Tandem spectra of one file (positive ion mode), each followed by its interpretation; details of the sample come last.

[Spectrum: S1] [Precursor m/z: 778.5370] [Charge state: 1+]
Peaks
86.0965,19 C5H12N+ / 124.9999,6 / 146.9817,22 C2H5NaO4P+ / 184.0733,100 /
595.4728,14 C39H63O4+ (loss of C3H15NNaO4P) / 719.4606,8 C39H69NaO8P+ (loss of C3H9N) / 778.5329,8 C42H78NNaO8P+ precursor
-> Ion formula C42H78NNaO8P+; adduct and structure open. Confidence 0.97. Elutes at 460 s.

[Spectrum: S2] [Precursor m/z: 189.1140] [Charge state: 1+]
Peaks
107.0603,3 C6H7N2+ (loss of C4H6N2) / 131.0604,2 C8H7N2+ (loss of C2H6N2) / 147.0919,2 C9H11N2+ (loss of CH2N2) / 148.0868,17 C8H10N3+ (loss of C2H3N) /
149.0711,3 / 149.0940,3 / 162.1026,2 C9H12N3+ (loss of HCN) / 172.0869,29 C10H10N3+ (loss of NH3) /
189.1141,100 C10H13N4+ precursor
-> Ion formula C10H13N4+; adduct and structure open. Confidence 1.00. Elutes at 461 s.

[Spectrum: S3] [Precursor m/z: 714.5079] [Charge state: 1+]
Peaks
79.0545,9 C6H7+ / 81.0700,12 C6H9+ / 83.0855,6 C6H11+ / 85.1012,7 C6H13+ /
91.0545,6 C7H7+ / 93.0698,11 C7H9+ / 95.0857,18 C7H11+ / 107.0856,8 C8H11+ /
109.1011,11 C8H13+ / 121.1010,10 C9H13+ / 135.1166,7 C10H15+ / 573.4875,100 C37H65O4+ (loss of C2H8NO4P)
-> [M+H]+ of PE 34:3, C39H72NO8P (rule-based lipid annotation). Sum composition; the individual chains are not resolved. Elutes at 462 s.

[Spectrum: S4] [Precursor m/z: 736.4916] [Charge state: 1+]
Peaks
79.0544,15 C6H7+ / 81.0700,15 C6H9+ / 91.0542,7 C7H7+ / 93.0700,26 C7H9+ /
95.0855,17 C7H11+ / 107.0854,17 C8H11+ / 109.1012,12 C8H13+ / 119.0855,6 C9H11+ /
120.9660,43 / 121.1009,21 C9H13+ / 133.1011,4 C10H13+ / 135.1167,5 C10H15+ /
164.0082,67 C2H8NNaO4P+ / 304.2639,25 C20H34NO+ / 335.2573,4 C21H35O3+ / 573.4886,6 C37H65O4+ (loss of C2H7NNaO4P) /
595.4704,100 / 624.5015,12 / 693.4443,13 C37H67NaO8P+ (loss of C2H5N) / 736.4894,19 C39H72NNaO8P+ precursor
-> C39H72NNaO8P+; most likely C39H72NO8P as [M+Na]+. No structure assigned. Confidence 0.90. Elutes at 462 s.

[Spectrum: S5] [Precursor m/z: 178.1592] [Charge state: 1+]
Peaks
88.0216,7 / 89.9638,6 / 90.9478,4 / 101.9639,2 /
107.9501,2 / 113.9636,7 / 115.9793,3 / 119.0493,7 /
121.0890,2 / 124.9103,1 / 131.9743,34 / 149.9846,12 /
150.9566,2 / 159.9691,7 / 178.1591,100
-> Not annotated. Elutes at 482 s.

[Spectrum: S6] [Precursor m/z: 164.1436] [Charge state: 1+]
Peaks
86.9558,1 / 116.9510,1 / 117.9590,1 / 118.9672,4 /
119.9750,1 / 121.0888,1 / 122.0965,11 C8H12N+ (loss of C3H6) / 134.9626,1 /
135.1044,1 / 140.9723,3 / 164.1434,100 C11H18N+ precursor
-> C11H18N+; most likely C11H17N as [M+H]+. No structure assigned. Confidence 0.93. Elutes at 491 s.
Candidates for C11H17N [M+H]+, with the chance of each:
- 4-ethenyl-6-methyl-2-prop-2-enyl-1,2,3,6-tetrahydropyridine, C=CCC1CC(C=C)=CC(C)N1 (11%)
- 2,3-dimethyl-N-propan-2-ylaniline, Cc1cccc(NC(C)C)c1C (7%)
- N-ethyl-N-propan-2-ylaniline, CCN(c1ccccc1)C(C)C (3%)
- none of these (79%)

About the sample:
Organism: Cucumis melo
Mass spectrometer: Q Exactive
Treatment: uninoculated control
Material: root
Title: bacterized plants
Tags: Bacterized plants
Repository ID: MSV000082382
